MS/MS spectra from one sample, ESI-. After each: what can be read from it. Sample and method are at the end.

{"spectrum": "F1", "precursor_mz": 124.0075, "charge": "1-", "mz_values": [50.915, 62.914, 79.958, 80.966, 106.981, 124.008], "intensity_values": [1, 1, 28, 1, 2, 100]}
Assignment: Best structure, with high confidence: Taurine, NCCS(=O)(=O)O (C2H7NO3S, [M-H]-). Likely class: Organic sulfonic acids and derivatives. Confidence 0.97. Eluted at 8.7 min. Collision energy 40.
Peak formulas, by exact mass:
124.008: C2H6NO3S- (precursor)
106.981: C2H3O3S-
Possible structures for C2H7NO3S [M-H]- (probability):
0.97 Taurine, NCCS(=O)(=O)O
0.03 none of these

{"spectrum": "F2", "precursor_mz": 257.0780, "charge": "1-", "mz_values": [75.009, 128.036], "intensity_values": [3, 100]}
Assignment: Ion formula C10H13N2O6-; adduct and structure open. Confidence 1.00. Eluted at 8.7 min. Collision energy 40.
Peak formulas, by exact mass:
128.036: C5H6NO3-

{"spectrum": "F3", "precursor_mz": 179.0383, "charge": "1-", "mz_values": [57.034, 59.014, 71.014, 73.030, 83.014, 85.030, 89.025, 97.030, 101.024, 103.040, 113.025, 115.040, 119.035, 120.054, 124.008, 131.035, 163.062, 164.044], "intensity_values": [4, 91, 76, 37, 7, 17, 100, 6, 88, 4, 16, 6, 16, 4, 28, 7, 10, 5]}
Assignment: Ion C6H11O4S-, likely [M-H]- of C6H12O4S; structure open. Likely class: Organooxygen compounds. Confidence 0.85. Eluted at 8.8 min. Collision energy 40.
Peak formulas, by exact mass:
131.035: C5H7O4-
119.035: C4H7O4-
115.040: C5H7O3-
113.025: C5H5O3-
101.024: C4H5O3-
97.030: C5H5O2-
89.025: C3H5O3-
85.030: C4H5O2-
83.014: C4H3O2-
73.030: C3H5O2-
71.014: C3H3O2-
59.014: C2H3O2-
Possible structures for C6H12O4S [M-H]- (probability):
0.22 S5-methyl-5-thio-ribose, CSCC1OC(O)C(O)C1O
0.12 2-(hydroxymethyl)-5-methylsulfanyloxolane-3,4-diol, CSC1OC(CO)C(O)C1O
0.03 2-(hydroxymethyl)-5-sulfanyloxane-3,4-diol, OCC1OCC(S)C(O)C1O
0.03 2-(sulfanylmethyl)oxane-3,4,5-triol, OC1COC(CS)C(O)C1O (in silico)
0.60 none of these

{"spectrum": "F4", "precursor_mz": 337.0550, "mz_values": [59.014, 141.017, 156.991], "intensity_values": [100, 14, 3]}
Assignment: Not annotated. Eluted at 8.9 min. Collision energy 40.

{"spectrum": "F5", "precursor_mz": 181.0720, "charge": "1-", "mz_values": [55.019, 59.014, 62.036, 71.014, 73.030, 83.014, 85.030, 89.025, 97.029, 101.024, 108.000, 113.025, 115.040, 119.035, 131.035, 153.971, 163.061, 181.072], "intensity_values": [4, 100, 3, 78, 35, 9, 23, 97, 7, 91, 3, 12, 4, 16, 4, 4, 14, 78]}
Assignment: C6H14O6, [M-H]-: Mannitol or an isomer (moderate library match). OCC(O)C(O)C(O)C(O)CO. Class: Organic oxygen compounds / Organooxygen compounds. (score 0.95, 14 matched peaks). Eluted at 9.0 min. Collision energy 40.
Peak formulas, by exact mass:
181.072: C6H13O6- (precursor)
163.061: C6H11O5-
131.035: C5H7O4-
119.035: C4H7O4-
115.040: C5H7O3-
113.025: C5H5O3-
101.024: C4H5O3-
97.029: C5H5O2-
89.025: C3H5O3-
85.030: C4H5O2-
83.014: C4H3O2-
73.030: C3H5O2-
71.014: C3H3O2-
59.014: C2H3O2-
55.019: C3H3O-

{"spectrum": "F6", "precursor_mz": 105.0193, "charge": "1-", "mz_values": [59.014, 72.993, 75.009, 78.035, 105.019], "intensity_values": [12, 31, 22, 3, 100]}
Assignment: Ion formula C3H5O4-; adduct and structure open. Confidence 1.00. Eluted at 9.0 min. Collision energy 40.
Peak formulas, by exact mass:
105.019: C3H5O4- (precursor)
75.009: C2H3O3-
72.993: C2HO3-
59.014: C2H3O2-

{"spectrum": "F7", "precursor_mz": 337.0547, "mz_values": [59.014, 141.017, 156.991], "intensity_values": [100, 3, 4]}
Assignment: Not annotated. Eluted at 9.1 min. Collision energy 40.

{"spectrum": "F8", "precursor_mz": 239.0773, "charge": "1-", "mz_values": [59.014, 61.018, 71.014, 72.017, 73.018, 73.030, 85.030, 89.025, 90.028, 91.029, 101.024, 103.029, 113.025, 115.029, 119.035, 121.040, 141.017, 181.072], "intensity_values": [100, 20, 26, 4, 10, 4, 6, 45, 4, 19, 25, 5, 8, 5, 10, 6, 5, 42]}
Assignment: Ion C8H15O8-, likely [M-H]- of C8H16O8; structure open. Confidence 0.95. Eluted at 9.1 min. Collision energy 40.
Peak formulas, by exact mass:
181.072: C6H13O6-
119.035: C4H7O4-
113.025: C5H5O3-
101.024: C4H5O3-
89.025: C3H5O3-
85.030: C4H5O2-
71.014: C3H3O2-
59.014: C2H3O2-

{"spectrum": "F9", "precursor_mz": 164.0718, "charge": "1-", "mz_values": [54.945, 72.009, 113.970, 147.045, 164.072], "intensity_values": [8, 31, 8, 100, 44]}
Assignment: Ion C9H10NO2-, likely [M-H]- of C9H11NO2; structure open. Confidence 0.98. Eluted at 9.3 min. Collision energy 40.
Peak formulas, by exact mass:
164.072: C9H10NO2- (precursor)
147.045: C9H7O2-
72.009: C2H2NO2-
Possible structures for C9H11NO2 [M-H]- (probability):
0.41 Phenylalanine, NC(Cc1ccccc1)C(=O)O
0.59 none of these

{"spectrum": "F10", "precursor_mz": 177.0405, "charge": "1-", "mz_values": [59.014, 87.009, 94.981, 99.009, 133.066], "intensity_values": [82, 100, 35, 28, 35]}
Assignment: Ion formula C6H9O6-; adduct and structure open. Confidence 0.99. Eluted at 9.4 min. Collision energy 40.
Peak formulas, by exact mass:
99.009: C4H3O3-
87.009: C3H3O3-
59.014: C2H3O2-

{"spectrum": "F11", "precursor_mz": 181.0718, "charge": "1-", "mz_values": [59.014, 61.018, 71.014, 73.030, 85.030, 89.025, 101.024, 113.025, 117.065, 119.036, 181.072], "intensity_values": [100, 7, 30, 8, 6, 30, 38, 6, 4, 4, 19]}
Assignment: [M-H]- of C6H14O6. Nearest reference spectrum Mannitol, OCC(O)C(O)C(O)C(O)CO; the fit is partial, so an isomer is as likely. Compound class: Organooxygen compounds. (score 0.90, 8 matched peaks). Eluted at 9.5 min. Collision energy 40.
Peak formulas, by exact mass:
181.072: C6H13O6- (precursor)
119.036: C4H7O4-
113.025: C5H5O3-
101.024: C4H5O3-
89.025: C3H5O3-
85.030: C4H5O2-
73.030: C3H5O2-
71.014: C3H3O2-
59.014: C2H3O2-

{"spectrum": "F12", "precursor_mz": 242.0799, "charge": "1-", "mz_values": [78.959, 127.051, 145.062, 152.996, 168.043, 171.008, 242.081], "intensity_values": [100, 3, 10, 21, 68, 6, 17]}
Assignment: Ion formula C7H17NO6P-; adduct and structure open. Confidence 1.00. Eluted at 10.4 min. Collision energy 40.
Peak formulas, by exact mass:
242.081: C7H17NO6P- (precursor)
168.043: C4H11NO4P-
152.996: C3H6O5P-
78.959: O3P-

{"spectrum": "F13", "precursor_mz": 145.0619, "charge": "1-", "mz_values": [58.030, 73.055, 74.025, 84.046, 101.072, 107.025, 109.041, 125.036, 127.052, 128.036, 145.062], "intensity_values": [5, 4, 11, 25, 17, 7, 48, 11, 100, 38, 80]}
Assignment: Putatively Glutamine (C5H10N2O3, [M-H]-): N=C(O)CCC(N)C(=O)O Could also be Ala-gly (CC(N)C(=O)NCC(=O)O). (Carboxylic acids and derivatives). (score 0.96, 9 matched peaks). Eluted at 10.5 min. Collision energy 40.
Peak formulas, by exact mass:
145.062: C5H9N2O3- (precursor)
128.036: C5H6NO3-
127.052: C5H7N2O2-
109.041: C5H5N2O-
101.072: C4H9N2O-
84.046: C4H6NO-
74.025: C2H4NO2-
58.030: C2H4NO-

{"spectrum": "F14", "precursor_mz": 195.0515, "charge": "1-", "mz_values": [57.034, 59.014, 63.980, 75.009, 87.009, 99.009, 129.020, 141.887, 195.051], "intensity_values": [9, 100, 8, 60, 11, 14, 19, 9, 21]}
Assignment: Formula C6H12O7, ion [M-H]-. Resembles Gluconic acid (O=C(O)C(O)C(O)C(O)C(O)CO) but not peak for peak; possibly an isomer. (Organic oxygen compounds / Organooxygen compounds). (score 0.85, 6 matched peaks). Eluted at 10.6 min. Collision energy 40.
Peak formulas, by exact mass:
195.051: C6H11O7- (precursor)
129.020: C5H5O4-
99.009: C4H3O3-
87.009: C3H3O3-
75.009: C2H3O3-
59.014: C2H3O2-
57.034: C3H5O-

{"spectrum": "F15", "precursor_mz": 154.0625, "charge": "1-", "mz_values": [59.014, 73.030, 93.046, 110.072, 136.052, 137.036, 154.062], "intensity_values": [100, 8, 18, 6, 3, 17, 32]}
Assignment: Best structure, with high confidence: histidine, NC(Cc1c[nH]cn1)C(=O)O (C6H9N3O2, [M-H]-). Likely class: Carboxylic acids and derivatives. Confidence 0.92. Eluted at 10.7 min. Collision energy 40.
Peak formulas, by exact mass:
154.062: C6H8N3O2- (precursor)
137.036: C6H5N2O2-
110.072: C5H8N3-
93.046: C5H5N2-
73.030: C3H5O2-
59.014: C2H3O2- acetate or sugar cross-ring ion
Possible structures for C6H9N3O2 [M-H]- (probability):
0.92 histidine, NC(Cc1c[nH]cn1)C(=O)O
0.08 none of these

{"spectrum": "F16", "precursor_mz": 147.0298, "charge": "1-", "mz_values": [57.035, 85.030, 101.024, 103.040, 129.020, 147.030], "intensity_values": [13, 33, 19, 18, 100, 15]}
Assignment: [M-H]-, C5H8O5, O=C(O)CCC(O)C(=O)O, 2-Hydroxyglutaric acid [level 2] Ambiguous: 3-Hydroxyglutaric acid (O=C(O)CC(O)CC(=O)O) fits too. Class: Hydroxy acids and derivatives. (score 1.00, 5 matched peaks). Eluted at 10.8 min. Collision energy 40.
Peak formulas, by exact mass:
147.030: C5H7O5- (precursor)
129.020: C5H5O4-
103.040: C4H7O3-
101.024: C4H5O3-
85.030: C4H5O2-
57.035: C3H5O-

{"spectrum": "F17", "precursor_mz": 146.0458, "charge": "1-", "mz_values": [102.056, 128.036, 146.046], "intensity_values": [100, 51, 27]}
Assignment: Ion formula C5H8NO4-; adduct and structure open. Confidence 1.00. Eluted at 11.1 min. Collision energy 40.
Peak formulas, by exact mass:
146.046: C5H8NO4- (precursor)
128.036: C5H6NO3-
102.056: C4H8NO2-

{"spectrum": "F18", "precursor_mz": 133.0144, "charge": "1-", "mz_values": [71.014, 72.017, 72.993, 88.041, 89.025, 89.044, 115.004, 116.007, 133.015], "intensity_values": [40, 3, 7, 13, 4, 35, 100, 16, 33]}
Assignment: Ion formula C4H5O5-; adduct and structure open. Confidence 1.00. Eluted at 11.4 min. Collision energy 40.
Peak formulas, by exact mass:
133.015: C4H5O5- (precursor)
115.004: C4H3O4-
89.025: C3H5O3-
72.993: C2HO3-
71.014: C3H3O2-

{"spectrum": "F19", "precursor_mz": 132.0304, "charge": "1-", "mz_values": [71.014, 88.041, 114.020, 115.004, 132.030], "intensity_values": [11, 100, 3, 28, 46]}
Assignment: Best structure, with high confidence: Aspartic acid, NC(CC(=O)O)C(=O)O (C4H7NO4, [M-H]-). Likely class: Carboxylic acids and derivatives. Confidence 0.97. Eluted at 11.4 min. Collision energy 40.
Peak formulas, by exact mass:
132.030: C4H6NO4- (precursor)
115.004: C4H3O4-
88.041: C3H6NO2-
71.014: C3H3O2-
Possible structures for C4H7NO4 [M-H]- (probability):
0.97 Aspartic acid, NC(CC(=O)O)C(=O)O
0.03 none of these

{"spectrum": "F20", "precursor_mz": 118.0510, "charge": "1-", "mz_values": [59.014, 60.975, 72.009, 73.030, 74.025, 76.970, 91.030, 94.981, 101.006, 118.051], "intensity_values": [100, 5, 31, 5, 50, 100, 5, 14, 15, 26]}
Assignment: Ion C4H8NO3-, likely [M-H]- of C4H9NO3; structure open. Confidence 0.99. Eluted at 11.6 min. Collision energy 40.
Peak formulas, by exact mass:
118.051: C4H8NO3- (precursor)
74.025: C2H4NO2-
73.030: C3H5O2-
72.009: C2H2NO2-
59.014: C2H3O2-
Possible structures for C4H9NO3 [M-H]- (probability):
0.38 .gamma.-Amino-.beta.-hydroxybutyric acid, NCC(O)CC(=O)O
0.11 threonine, CC(O)C(N)C(=O)O
0.05 N-ethoxy-N-hydroxyacetamide, CCON(O)C(C)=O
0.03 N-hydroxy-N-(2-hydroxyethyl)acetamide, CC(=O)N(O)CCO
0.43 none of these

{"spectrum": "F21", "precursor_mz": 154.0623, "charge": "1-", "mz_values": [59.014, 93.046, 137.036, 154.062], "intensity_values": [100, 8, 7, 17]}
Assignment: Best structure, with high confidence: histidine, NC(Cc1c[nH]cn1)C(=O)O (C6H9N3O2, [M-H]-). Likely class: Carboxylic acids and derivatives. Confidence 0.95. Eluted at 11.7 min. Collision energy 40.
Peak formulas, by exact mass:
154.062: C6H8N3O2- (precursor)
137.036: C6H5N2O2-
93.046: C5H5N2-
59.014: C2H3O2- acetate or sugar cross-ring ion
Possible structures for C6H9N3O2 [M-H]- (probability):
0.95 histidine, NC(Cc1c[nH]cn1)C(=O)O
0.05 none of these

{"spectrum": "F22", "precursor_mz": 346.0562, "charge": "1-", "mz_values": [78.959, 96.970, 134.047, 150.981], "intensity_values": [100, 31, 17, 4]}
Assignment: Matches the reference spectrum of adenosine 5'-monophosphate. Formula C10H14N5O7P, ion [M-H]-, structure Nc1ncnc2c1ncn2C1OC(COP(=O)(O)O)C(O)C1O. Alternative with the same formula: 2'-Deoxyguanosine 5'-monophosphate (Nc1nc(=O)c2ncn(C3CC(O)C(COP(=O)(O)O)O3)c2[nH]1). Compound class: Nucleosides, nucleotides, and analogues / Purine nucleotides. Eluted at 11.7 min. Collision energy 40.
Peak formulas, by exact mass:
134.047: C5H4N5-
96.970: H2O4P-
78.959: O3P-

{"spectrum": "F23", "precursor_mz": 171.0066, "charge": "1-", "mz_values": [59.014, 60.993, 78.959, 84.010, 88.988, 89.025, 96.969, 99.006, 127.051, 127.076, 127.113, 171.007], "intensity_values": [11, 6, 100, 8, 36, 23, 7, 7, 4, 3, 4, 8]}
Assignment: Ion formula C3H8O6P-; adduct and structure open. Confidence 1.00. Eluted at 12.0 min. Collision energy 40.
Peak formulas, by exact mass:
171.007: C3H8O6P- (precursor)
96.969: H2O4P-
89.025: C3H5O3-
78.959: O3P-
60.993: CHO3-
59.014: C2H3O2-

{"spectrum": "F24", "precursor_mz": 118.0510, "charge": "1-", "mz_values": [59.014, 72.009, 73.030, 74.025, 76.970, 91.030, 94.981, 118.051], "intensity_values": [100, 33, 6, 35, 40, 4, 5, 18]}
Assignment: Ion C4H8NO3-, likely [M-H]- of C4H9NO3; structure open. Likely class: Carboxylic acids and derivatives. Confidence 0.91. Eluted at 12.4 min. Collision energy 40.
Peak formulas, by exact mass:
118.051: C4H8NO3- (precursor)
74.025: C2H4NO2-
73.030: C3H5O2-
72.009: C2H2NO2-
59.014: C2H3O2-
Possible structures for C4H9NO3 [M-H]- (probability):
0.21 threonine, CC(O)C(N)C(=O)O
0.09 N-hydroxy-N-(2-hydroxyethyl)acetamide, CC(=O)N(O)CCO
0.08 .gamma.-Amino-.beta.-hydroxybutyric acid, NCC(O)CC(=O)O
0.08 N-ethoxy-N-hydroxyacetamide, CCON(O)C(C)=O
0.05 N-hydroxy-N-(1-hydroxyethyl)acetamide, CC(=O)N(O)C(C)O
0.49 none of these

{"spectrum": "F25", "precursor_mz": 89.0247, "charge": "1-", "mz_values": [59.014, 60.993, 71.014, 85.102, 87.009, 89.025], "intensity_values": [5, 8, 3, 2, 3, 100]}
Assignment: Ion C3H5O3-, likely [M-H]- of C3H6O3; structure open. Confidence 0.98. Eluted at 12.5 min. Collision energy 40.
Peak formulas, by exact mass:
89.025: C3H5O3- (precursor)
71.014: C3H3O2-
60.993: CHO3-
59.014: C2H3O2-
Possible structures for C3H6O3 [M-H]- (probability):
0.34 Dihydroxyacetone, O=C(CO)CO
0.09 Glyceraldehyde, O=CC(O)CO
0.06 2-hydroperoxypropanal, CC(C=O)OO
0.51 none of these

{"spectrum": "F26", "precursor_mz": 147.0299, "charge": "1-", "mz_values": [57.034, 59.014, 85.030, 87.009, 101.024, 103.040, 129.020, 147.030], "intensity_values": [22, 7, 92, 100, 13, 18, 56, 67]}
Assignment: Citramalic acid, C5H8O5, [M-H]-, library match (level 2). SMILES CC(O)(CC(=O)O)C(=O)O. Class: Fatty Acyls. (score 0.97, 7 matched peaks). Eluted at 12.5 min. Collision energy 40.
Peak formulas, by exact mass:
147.030: C5H7O5- (precursor)
129.020: C5H5O4-
103.040: C4H7O3-
101.024: C4H5O3-
87.009: C3H3O3-
85.030: C4H5O2-
59.014: C2H3O2- acetate or sugar cross-ring ion
57.034: C3H5O-

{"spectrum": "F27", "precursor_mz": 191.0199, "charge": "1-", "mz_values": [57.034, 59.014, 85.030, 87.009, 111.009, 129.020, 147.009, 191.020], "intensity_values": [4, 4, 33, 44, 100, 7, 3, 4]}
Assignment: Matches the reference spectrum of Citric acid. Formula C6H8O7, ion [M-H]-, structure O=C(O)CC(O)(CC(=O)O)C(=O)O. Belongs to Organic acids and derivatives > Carboxylic acids and derivatives. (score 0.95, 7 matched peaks). Eluted at 12.5 min. Collision energy 40.
Peak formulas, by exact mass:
191.020: C6H7O7- (precursor)
129.020: C5H5O4-
111.009: C5H3O3-
87.009: C3H3O3-
85.030: C4H5O2-
59.014: C2H3O2- acetate or sugar cross-ring ion
57.034: C3H5O-

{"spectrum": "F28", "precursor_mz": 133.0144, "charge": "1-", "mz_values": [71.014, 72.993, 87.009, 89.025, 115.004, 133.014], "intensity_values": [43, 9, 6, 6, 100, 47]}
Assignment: [M-H]- of Malic acid (C4H6O5); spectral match. O=C(O)CC(O)C(=O)O. (Organic acids and derivatives > Hydroxy acids and derivatives). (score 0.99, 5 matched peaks). Eluted at 12.6 min. Collision energy 40.
Peak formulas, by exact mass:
133.014: C4H5O5- (precursor)
115.004: C4H3O4-
89.025: C3H5O3-
87.009: C3H3O3-
72.993: C2HO3-
71.014: C3H3O2-

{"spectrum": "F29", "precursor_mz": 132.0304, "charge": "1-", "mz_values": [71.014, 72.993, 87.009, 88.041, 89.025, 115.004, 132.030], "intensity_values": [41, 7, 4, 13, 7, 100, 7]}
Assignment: Best structure, with high confidence: Aspartic acid, NC(CC(=O)O)C(=O)O (C4H7NO4, [M-H]-). Likely class: Carboxylic acids and derivatives. Confidence 0.95. Eluted at 12.7 min. Collision energy 40.
Peak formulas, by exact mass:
132.030: C4H6NO4- (precursor)
115.004: C4H3O4-
89.025: C3H5O3-
88.041: C3H6NO2-
87.009: C3H3O3-
72.993: C2HO3-
71.014: C3H3O2-
Possible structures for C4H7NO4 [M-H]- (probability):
0.95 Aspartic acid, NC(CC(=O)O)C(=O)O
0.05 none of these

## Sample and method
Source: Mus musculus
Acquired on: Thermo Q Exactive Plus Orbitrap
Sample metadata: genotype: ApoE knockout; material: bone marrow-derived macrophages; treatment: untreated; chromatography: HILIC; XBridge Amide (100 x 4.6mm, 3.5um)
Data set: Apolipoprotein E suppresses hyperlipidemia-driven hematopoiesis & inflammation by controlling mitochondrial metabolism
